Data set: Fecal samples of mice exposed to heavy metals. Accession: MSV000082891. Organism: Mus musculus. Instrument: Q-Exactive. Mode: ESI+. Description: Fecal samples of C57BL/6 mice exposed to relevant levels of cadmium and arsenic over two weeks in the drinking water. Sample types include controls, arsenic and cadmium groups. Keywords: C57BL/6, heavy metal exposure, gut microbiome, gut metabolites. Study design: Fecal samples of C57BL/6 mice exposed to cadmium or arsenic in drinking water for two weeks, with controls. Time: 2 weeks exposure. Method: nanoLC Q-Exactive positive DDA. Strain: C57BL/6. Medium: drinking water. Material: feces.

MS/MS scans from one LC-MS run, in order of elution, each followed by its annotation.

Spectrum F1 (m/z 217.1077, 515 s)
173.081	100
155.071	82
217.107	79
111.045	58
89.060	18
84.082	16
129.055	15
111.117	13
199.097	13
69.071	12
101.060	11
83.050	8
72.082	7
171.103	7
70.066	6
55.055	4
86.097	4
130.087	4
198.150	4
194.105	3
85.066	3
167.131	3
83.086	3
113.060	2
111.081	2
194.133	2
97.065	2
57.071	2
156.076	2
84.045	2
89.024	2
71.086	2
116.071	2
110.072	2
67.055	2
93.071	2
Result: Formula C10H16O5 ([M+H]+), rings plus double bonds: 3. No structure assigned.
Peaks: 217.107: precursor; 199.097: C10H15O4+ loss of H2O; 173.081: C8H13O4+ loss of C2H4O; 171.103: C9H15O3+ loss of CH2O2; 155.071: C8H11O3+ loss of C2H6O2; 129.055: C6H9O3+ loss of C4H8O2; 111.117: C8H15+ loss of C2H2O5; 111.045: C6H7O2+ loss of C4H10O3; 101.060: C5H9O2+ loss of C5H8O3; 89.060: C4H9O2+ loss of C6H8O3; 83.050: C5H7O+ loss of C5H10O4; 69.071: C5H9+ loss of C5H8O5; 55.055: C4H7+ loss of C6H10O5

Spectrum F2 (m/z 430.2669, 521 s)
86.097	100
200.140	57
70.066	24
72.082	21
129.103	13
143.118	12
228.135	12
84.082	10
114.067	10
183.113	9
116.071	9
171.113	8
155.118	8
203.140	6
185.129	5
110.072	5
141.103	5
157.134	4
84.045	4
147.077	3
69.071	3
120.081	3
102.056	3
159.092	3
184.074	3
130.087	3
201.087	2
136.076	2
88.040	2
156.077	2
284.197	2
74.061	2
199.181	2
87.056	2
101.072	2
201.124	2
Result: C19H36N5O6+; most likely C19H35N5O6 as [M+H]+. No structure assigned.
Peaks: 228.135: C10H18N3O3+; 203.140: C9H19N2O3+; 200.140: C9H18N3O2+; 185.129: C9H17N2O2+; 183.113: C9H15N2O2+; 171.113: C8H15N2O2+; 157.134: C8H17N2O+; 155.118: C8H15N2O+; 143.118: C7H15N2O+; 141.103: C7H13N2O+; 129.103: C6H13N2O+; 116.071: C5H10NO2+; 114.067: C4H8N3O+; 110.072: C5H8N3+; 86.097: C5H12N+; 84.082: C5H10N+; 84.045: C4H6NO+; 72.082: C4H10N+; 70.066: C4H8N+

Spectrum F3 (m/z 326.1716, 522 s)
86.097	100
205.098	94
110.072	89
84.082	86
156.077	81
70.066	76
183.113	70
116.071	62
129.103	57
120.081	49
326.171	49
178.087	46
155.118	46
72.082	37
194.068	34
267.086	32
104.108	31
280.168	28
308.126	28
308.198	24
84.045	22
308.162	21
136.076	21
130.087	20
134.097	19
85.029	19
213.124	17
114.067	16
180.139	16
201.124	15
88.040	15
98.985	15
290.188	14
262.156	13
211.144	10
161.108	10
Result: Best ion formula, uncertain: C15H24N3O5+.
Peaks: 326.171: precursor; 308.162: C15H22N3O4+ loss of H2O; 280.168: C14H22N3O3+ loss of CH2O2; 262.156: C14H20N3O2+ loss of CH2O2 + H2O; 213.124: C10H17N2O3+ loss of C5H7NO2; 211.144: C11H19N2O2+ loss of C4H5NO3; 205.098: C11H13N2O2+ loss of C4H11NO3; 201.124: C9H17N2O3+ loss of C6H7NO2; 183.113: C9H15N2O2+ loss of C6H9NO3; 180.139: C11H18NO+ loss of C4H6N2O4; 178.087: C10H12NO2+ loss of C5H12N2O3; 161.108: C10H13N2+ loss of C5H11NO5; 156.077: C6H10N3O2+ loss of C9H14O3; 155.118: C8H15N2O+ loss of C7H9NO4; 136.076: C8H10NO+ loss of C7H14N2O4; 134.097: C9H12N+ loss of C6H12N2O5; 130.087: C6H12NO2+ loss of C9H12N2O3; 129.103: C6H13N2O+ loss of C9H11NO4; 120.081: C8H10N+; 116.071: C5H10NO2+; 114.067: C4H8N3O+; 110.072: C5H8N3+; 104.108: C5H14NO+; 88.040: C3H6NO2+; 86.097: C5H12N+; 85.029: C4H5O2+; 84.082: C5H10N+; 84.045: C4H6NO+; 72.082: C4H10N+; 70.066: C4H8N+

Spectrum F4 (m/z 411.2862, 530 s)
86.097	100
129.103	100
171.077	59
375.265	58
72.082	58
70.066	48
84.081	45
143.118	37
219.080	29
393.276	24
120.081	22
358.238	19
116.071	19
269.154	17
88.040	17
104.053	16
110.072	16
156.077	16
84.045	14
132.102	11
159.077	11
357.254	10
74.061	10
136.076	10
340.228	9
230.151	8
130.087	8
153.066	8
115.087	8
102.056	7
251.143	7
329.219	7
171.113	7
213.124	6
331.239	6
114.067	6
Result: Best ion formula, uncertain: C22H39N2O5+.
Peaks: 393.276: C22H37N2O4+ loss of H2O; 375.265: C22H35N2O3+ loss of 2 H2O; 358.238: C22H32NO3+ loss of 2 H2O + NH3; 357.254: C22H33N2O2+ loss of 3 H2O; 340.228: C22H30NO2+ loss of H9NO3; 331.239: C20H31N2O2+ loss of C2H8O3; 213.124: C10H17N2O3+ loss of C12H22O2; 171.113: C8H15N2O2+; 171.077: C7H11N2O3+; 159.077: C6H11N2O3+; 153.066: C7H9N2O2+; 143.118: C7H15N2O+; 136.076: C8H10NO+; 132.102: C6H14NO2+; 130.087: C6H12NO2+; 129.103: C6H13N2O+; 120.081: C8H10N+; 116.071: C5H10NO2+; 115.087: C5H11N2O+; 102.056: C4H8NO2+; 88.040: C3H6NO2+; 86.097: C5H12N+; 84.081: C5H10N+; 84.045: C4H6NO+; 74.061: C3H8NO+; 72.082: C4H10N+; 70.066: C4H8N+

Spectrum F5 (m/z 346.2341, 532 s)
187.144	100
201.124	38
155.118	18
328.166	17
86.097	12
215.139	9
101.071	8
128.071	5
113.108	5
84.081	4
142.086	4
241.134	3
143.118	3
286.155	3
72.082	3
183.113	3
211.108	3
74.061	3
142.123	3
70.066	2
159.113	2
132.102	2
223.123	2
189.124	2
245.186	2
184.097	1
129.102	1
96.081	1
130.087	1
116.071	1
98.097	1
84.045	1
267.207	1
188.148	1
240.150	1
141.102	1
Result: C16H32N3O5+; most likely C16H31N3O5 as [M+H]+. No structure assigned.
Peaks: 215.139: C10H19N2O3+ loss of C6H13NO2; 201.124: C9H17N2O3+ loss of C7H15NO2; 187.144: C9H19N2O2+ loss of C7H13NO3; 155.118: C8H15N2O+ loss of C8H17NO4; 128.071: C6H10NO2+; 113.108: C6H13N2+; 101.071: C4H9N2O+; 86.097: C5H12N+; 84.081: C5H10N+

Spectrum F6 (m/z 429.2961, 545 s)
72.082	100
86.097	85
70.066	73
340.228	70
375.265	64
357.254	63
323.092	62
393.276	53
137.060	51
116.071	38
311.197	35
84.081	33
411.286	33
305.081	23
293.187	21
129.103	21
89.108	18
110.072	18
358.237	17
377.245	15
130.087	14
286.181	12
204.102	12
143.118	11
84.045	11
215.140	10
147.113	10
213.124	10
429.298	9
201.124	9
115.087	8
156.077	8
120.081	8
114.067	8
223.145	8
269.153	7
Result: C22H41N2O6+; most likely C22H40N2O6 as [M+H]+. No structure assigned.
Peaks: 429.298: precursor; 411.286: C22H39N2O5+ loss of H2O; 393.276: C22H37N2O4+ loss of 2 H2O; 377.245: C21H33N2O4+ loss of CH8O2; 375.265: C22H35N2O3+ loss of 3 H2O; 357.254: C22H33N2O2+ loss of H8O4; 340.228: C22H30NO2+ loss of H11NO4; 311.197: C16H27N2O4+ loss of C6H14O2; 223.145: C12H19N2O2+; 215.140: C10H19N2O3+; 213.124: C10H17N2O3+; 204.102: C12H14NO2+; 201.124: C9H17N2O3+; 147.113: C6H15N2O2+; 143.118: C7H15N2O+; 137.060: C8H9O2+; 130.087: C6H12NO2+; 129.103: C6H13N2O+; 120.081: C8H10N+; 116.071: C5H10NO2+; 115.087: C5H11N2O+; 89.108: C4H13N2+; 86.097: C5H12N+; 84.081: C5H10N+; 84.045: C4H6NO+; 72.082: C4H10N+; 70.066: C4H8N+

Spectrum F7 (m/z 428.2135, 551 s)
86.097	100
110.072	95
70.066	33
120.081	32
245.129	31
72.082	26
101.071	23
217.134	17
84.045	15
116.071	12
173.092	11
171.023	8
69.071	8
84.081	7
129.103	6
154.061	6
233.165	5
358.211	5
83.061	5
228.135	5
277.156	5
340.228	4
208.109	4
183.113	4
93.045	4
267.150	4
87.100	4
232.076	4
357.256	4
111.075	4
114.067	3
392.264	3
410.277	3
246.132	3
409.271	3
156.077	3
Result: The ion is C17H34NO11+. Another ion of the same compound would help confirm this.
Peaks: 69.071: C5H9+

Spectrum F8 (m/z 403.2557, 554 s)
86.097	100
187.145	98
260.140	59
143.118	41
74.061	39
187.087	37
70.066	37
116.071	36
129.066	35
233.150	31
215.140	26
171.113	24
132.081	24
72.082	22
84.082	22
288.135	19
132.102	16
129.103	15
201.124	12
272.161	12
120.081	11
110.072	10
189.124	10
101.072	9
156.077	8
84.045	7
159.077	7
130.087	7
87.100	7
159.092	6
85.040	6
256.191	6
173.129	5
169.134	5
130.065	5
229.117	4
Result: C18H35N4O6+; most likely C18H34N4O6 as [M+H]+. No structure assigned.
Peaks: 272.161: C12H22N3O4+ loss of C6H13NO2; 256.191: C14H26NO3+ loss of C4H9N3O3; 233.150: C10H21N2O4+ loss of C8H14N2O2; 215.140: C10H19N2O3+ loss of C8H16N2O3; 201.124: C9H17N2O3+; 189.124: C8H17N2O3+; 187.145: C9H19N2O2+; 187.087: C11H11N2O+; 173.129: C8H17N2O2+; 171.113: C8H15N2O2+; 169.134: C9H17N2O+; 159.092: C10H11N2+; 159.077: C6H11N2O3+; 156.077: C6H10N3O2+; 143.118: C7H15N2O+; 132.102: C6H14NO2+; 132.081: C9H10N+; 130.087: C6H12NO2+; 130.065: C9H8N+; 129.103: C6H13N2O+; 129.066: C5H9N2O2+; 120.081: C8H10N+; 116.071: C5H10NO2+; 110.072: C5H8N3+; 101.072: C4H9N2O+; 86.097: C5H12N+; 85.040: C3H5N2O+; 84.082: C5H10N+; 84.045: C4H6NO+; 74.061: C3H8NO+; 72.082: C4H10N+; 70.066: C4H8N+

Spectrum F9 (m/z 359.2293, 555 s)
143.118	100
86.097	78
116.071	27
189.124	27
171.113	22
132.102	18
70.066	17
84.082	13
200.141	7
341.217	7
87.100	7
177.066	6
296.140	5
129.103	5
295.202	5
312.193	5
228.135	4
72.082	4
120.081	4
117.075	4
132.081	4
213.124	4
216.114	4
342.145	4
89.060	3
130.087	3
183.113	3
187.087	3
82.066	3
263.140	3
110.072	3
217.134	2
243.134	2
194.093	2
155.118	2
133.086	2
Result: C16H31N4O5+; most likely C16H30N4O5 as [M+H]+. No structure assigned. Class: Polypeptides.
Peaks: 312.193: C15H26N3O4+ loss of CH5NO; 228.135: C10H18N3O3+ loss of C6H13NO2; 200.141: C9H18N3O2+ loss of C7H13NO3; 189.124: C8H17N2O3+ loss of C8H14N2O2; 177.066: C9H9N2O2+ loss of C7H22N2O3; 171.113: C8H15N2O2+ loss of C8H16N2O3; 143.118: C7H15N2O+; 132.102: C6H14NO2+; 129.103: C6H13N2O+; 120.081: C8H10N+; 116.071: C5H10NO2+; 86.097: C5H12N+; 84.082: C5H10N+; 72.082: C4H10N+; 70.066: C4H8N+

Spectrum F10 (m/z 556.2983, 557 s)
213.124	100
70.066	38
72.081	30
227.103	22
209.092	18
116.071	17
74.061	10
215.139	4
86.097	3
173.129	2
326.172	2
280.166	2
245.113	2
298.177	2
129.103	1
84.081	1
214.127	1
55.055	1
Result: The ion is C25H42N5O9+. Class: Polypeptides.
Peaks: 215.139: C10H19N2O3+; 213.124: C10H17N2O3+; 209.092: C10H13N2O3+; 116.071: C5H10NO2+; 74.061: C3H8NO+; 72.081: C4H10N+; 70.066: C4H8N+

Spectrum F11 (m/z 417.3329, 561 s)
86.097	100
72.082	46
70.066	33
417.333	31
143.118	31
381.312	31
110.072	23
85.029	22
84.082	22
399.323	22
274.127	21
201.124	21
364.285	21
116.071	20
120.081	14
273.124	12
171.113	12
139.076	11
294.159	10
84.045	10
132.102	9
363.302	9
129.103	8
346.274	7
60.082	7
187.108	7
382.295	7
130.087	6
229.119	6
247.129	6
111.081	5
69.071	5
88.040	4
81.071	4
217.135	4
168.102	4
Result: C22H45N2O5+; most likely C22H44N2O5 as [M+H]+. No structure assigned.
Peaks: 417.333: precursor; 399.323: C22H43N2O4+ loss of H2O; 382.295: C22H40NO4+ loss of H2O + NH3; 381.312: C22H41N2O3+ loss of 2 H2O; 364.285: C22H38NO3+ loss of 2 H2O + NH3; 363.302: C22H39N2O2+ loss of 3 H2O; 346.274: C22H36NO2+ loss of H9NO3; 247.129: C10H19N2O5+ loss of C12H26; 229.119: C10H17N2O4+ loss of C12H28O; 217.135: C13H17N2O+; 201.124: C9H17N2O3+; 187.108: C8H15N2O3+; 171.113: C8H15N2O2+; 168.102: C9H14NO2+; 143.118: C7H15N2O+; 139.076: C8H11O2+; 132.102: C6H14NO2+; 130.087: C6H12NO2+; 129.103: C6H13N2O+; 120.081: C8H10N+; 116.071: C5H10NO2+; 111.081: C7H11O+; 88.040: C3H6NO2+; 86.097: C5H12N+; 85.029: C4H5O2+; 84.082: C5H10N+; 84.045: C4H6NO+; 81.071: C6H9+; 72.082: C4H10N+; 70.066: C4H8N+; 69.071: C5H9+; 60.082: C3H10N+

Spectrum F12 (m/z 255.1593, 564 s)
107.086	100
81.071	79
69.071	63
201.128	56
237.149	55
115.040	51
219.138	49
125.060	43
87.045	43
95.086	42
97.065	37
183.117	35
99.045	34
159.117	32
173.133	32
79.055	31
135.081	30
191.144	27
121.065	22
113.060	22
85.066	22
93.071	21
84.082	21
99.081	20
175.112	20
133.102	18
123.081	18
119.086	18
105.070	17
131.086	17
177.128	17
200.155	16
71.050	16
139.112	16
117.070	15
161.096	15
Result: Precursor ion composition C14H23O4+; no structure assigned.
Peaks: 237.149: C14H21O3+ loss of H2O; 219.138: C14H19O2+ loss of 2 H2O; 201.128: C14H17O+ loss of 3 H2O; 191.144: C13H19O+ loss of CH2O2 + H2O; 183.117: C14H15+ loss of H8O4; 177.128: C12H17O+ loss of C2H6O3; 175.112: C12H15O+ loss of C2H8O3; 173.133: C13H17+ loss of CH6O4; 161.096: C11H13O+ loss of C3H10O3; 159.117: C12H15+ loss of C2H8O4; 139.112: C9H15O+ loss of C5H8O3; 135.081: C9H11O+ loss of C5H12O3; 133.102: C10H13+ loss of C4H10O4; 131.086: C10H11+ loss of C4H12O4; 125.060: C7H9O2+ loss of C7H14O2; 123.081: C8H11O+ loss of C6H12O3; 121.065: C8H9O+ loss of C6H14O3; 119.086: C9H11+ loss of C5H12O4; 117.070: C9H9+ loss of C5H14O4; 115.040: C5H7O3+ loss of C9H16O; 113.060: C6H9O2+ loss of C8H14O2; 107.086: C8H11+ loss of C6H12O4; 105.070: C8H9+ loss of C6H14O4; 99.081: C6H11O+ loss of C8H12O3; 99.045: C5H7O2+ loss of C9H16O2; 97.065: C6H9O+ loss of C8H14O3; 95.086: C7H11+ loss of C7H12O4; 93.071: C7H9+ loss of C7H14O4; 87.045: C4H7O2+ loss of C10H16O2; 85.066: C5H9O+ loss of C9H14O3; 81.071: C6H9+ loss of C8H14O4; 79.055: C6H7+ loss of C8H16O4; 71.050: C4H7O+ loss of C10H16O3; 69.071: C5H9+ loss of C9H14O4

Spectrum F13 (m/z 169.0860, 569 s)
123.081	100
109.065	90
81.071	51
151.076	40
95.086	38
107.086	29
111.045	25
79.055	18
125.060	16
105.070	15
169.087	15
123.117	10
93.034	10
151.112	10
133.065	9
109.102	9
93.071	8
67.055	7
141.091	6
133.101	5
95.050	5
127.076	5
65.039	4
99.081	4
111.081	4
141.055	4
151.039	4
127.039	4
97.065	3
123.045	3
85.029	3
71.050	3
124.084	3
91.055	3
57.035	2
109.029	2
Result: The ion is C9H13O3+.
Peaks: 169.087: precursor; 151.076: C9H11O2+ loss of H2O; 141.091: C8H13O2+ loss of CO; 133.065: C9H9O+ loss of 2 H2O; 127.076: C7H11O2+ loss of C2H2O; 125.060: C7H9O2+ loss of C2H4O; 123.081: C8H11O+ loss of CH2O2; 111.045: C6H7O2+ loss of C3H6O; 109.065: C7H9O+ loss of C2H4O2; 107.086: C8H11+ loss of CH2O3; 105.070: C8H9+ loss of CH2O2 + H2O; 99.081: C6H11O+ loss of C3H2O2; 95.086: C7H11+ loss of C2H2O3; 95.050: C6H7O+ loss of C3H6O2; 93.071: C7H9+ loss of C2H4O3; 93.034: C6H5O+ loss of C3H8O2; 81.071: C6H9+ loss of C3H4O3; 79.055: C6H7+ loss of C3H6O3; 67.055: C5H7+ loss of C4H6O3; 65.039: C5H5+ loss of C4H8O3
Possible structures for C9H12O3 [M+H]+ (probability): 3-methyl-2-(3-oxobutyl)-2H-furan-5-one, CC(=O)CCC1OC(=O)C=C1C 0.09; Epoxyoxophorone, CC1(C)CC(=O)C2OC2(C)C1=O 0.04; 2-(3-oxobutyl)cyclopentane-1,3-dione, CC(=O)CCC1C(=O)CCC1=O 0.03; CC(=O)CCC1=C(C)COC1=O (in silico) 0.03; none of these 0.81

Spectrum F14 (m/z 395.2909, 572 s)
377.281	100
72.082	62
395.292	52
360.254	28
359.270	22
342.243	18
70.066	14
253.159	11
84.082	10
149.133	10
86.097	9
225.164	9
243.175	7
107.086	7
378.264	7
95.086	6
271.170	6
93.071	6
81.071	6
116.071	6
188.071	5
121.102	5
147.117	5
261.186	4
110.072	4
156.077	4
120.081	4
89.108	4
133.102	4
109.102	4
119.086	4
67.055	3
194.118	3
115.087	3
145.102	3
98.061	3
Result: C22H39N2O4+; most likely C22H38N2O4 as [M+H]+. No structure assigned.
Peaks: 395.292: precursor; 377.281: C22H37N2O3+ loss of H2O; 360.254: C22H34NO3+ loss of H2O + NH3; 359.270: C22H35N2O2+ loss of 2 H2O; 342.243: C22H32NO2+ loss of 2 H2O + NH3; 261.186: C17H25O2+ loss of C5H14N2O2; 188.071: C11H10NO2+; 149.133: C11H17+; 147.117: C11H15+; 121.102: C9H13+; 120.081: C8H10N+; 116.071: C5H10NO2+; 107.086: C8H11+; 95.086: C7H11+; 93.071: C7H9+; 86.097: C5H12N+; 84.082: C5H10N+; 81.071: C6H9+; 72.082: C4H10N+; 70.066: C4H8N+

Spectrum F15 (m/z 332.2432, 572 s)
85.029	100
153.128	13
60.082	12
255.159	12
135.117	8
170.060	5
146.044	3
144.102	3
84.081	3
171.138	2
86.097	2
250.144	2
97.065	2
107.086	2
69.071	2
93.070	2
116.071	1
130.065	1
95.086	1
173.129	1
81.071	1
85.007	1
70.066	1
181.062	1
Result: Lipid: CAR 10:0;O (C17H33NO5, [M+H]+).
Peaks: 255.159: C14H23O4+ loss of C3H11NO; 153.128: C10H17O+ loss of C7H17NO4; 135.117: C10H15+ loss of C7H19NO5; 85.029: C4H5O2+; 60.082: C3H10N+

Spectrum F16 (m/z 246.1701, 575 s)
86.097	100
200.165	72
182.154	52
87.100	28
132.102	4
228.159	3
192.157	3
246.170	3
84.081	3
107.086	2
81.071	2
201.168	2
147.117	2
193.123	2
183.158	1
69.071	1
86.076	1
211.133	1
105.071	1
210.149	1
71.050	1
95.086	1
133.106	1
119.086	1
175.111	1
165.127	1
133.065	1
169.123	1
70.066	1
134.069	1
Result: The ion is C12H24NO4+. Class: Carboxylic acids and derivatives.
Peaks: 246.170: precursor; 200.165: C11H22NO2+ loss of CH2O2; 182.154: C11H20NO+ loss of CH2O2 + H2O; 132.102: C6H14NO2+ loss of C6H10O2; 86.097: C5H12N+ loss of C7H12O4

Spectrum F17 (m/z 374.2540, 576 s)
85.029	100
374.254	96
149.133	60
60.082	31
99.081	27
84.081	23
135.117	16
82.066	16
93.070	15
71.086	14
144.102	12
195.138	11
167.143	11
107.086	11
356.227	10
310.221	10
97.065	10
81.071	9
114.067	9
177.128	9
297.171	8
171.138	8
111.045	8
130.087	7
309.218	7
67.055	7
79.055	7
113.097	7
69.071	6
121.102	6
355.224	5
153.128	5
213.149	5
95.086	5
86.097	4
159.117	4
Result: Lipid: CAR 12:1;O2 (C19H35NO6, [M+H]+).
Peaks: 374.254: precursor; 297.171: C16H25O5+ loss of C3H11NO; 213.149: C12H21O3+ loss of C7H15NO3; 195.138: C12H19O2+ loss of C7H17NO4; 177.128: C12H17O+ loss of C7H19NO5; 171.138: C10H19O2+; 167.143: C11H19O+; 159.117: C12H15+; 153.128: C10H17O+; 149.133: C11H17+; 144.102: C7H14NO2+; 135.117: C10H15+; 130.087: C6H12NO2+; 121.102: C9H13+; 113.097: C7H13O+; 111.045: C6H7O2+; 107.086: C8H11+; 99.081: C6H11O+; 97.065: C6H9O+; 95.086: C7H11+; 93.070: C7H9+; 86.097: C5H12N+; 85.029: C4H5O2+; 84.081: C5H10N+; 82.066: C5H8N+; 81.071: C6H9+; 79.055: C6H7+; 71.086: C5H11+; 69.071: C5H9+; 67.055: C5H7+; 60.082: C3H10N+

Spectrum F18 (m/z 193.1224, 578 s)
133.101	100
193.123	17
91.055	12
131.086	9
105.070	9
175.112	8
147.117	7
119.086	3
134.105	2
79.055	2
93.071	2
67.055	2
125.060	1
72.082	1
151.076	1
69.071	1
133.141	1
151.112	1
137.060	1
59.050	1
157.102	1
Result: The ion is C12H17O2+.
Peaks: 193.123: precursor; 175.112: C12H15O+ loss of H2O; 147.117: C11H15+ loss of CH2O2; 133.101: C10H13+ loss of C2H4O2; 131.086: C10H11+ loss of C2H6O2; 105.070: C8H9+ loss of C4H8O2; 91.055: C7H7+ loss of C5H10O2
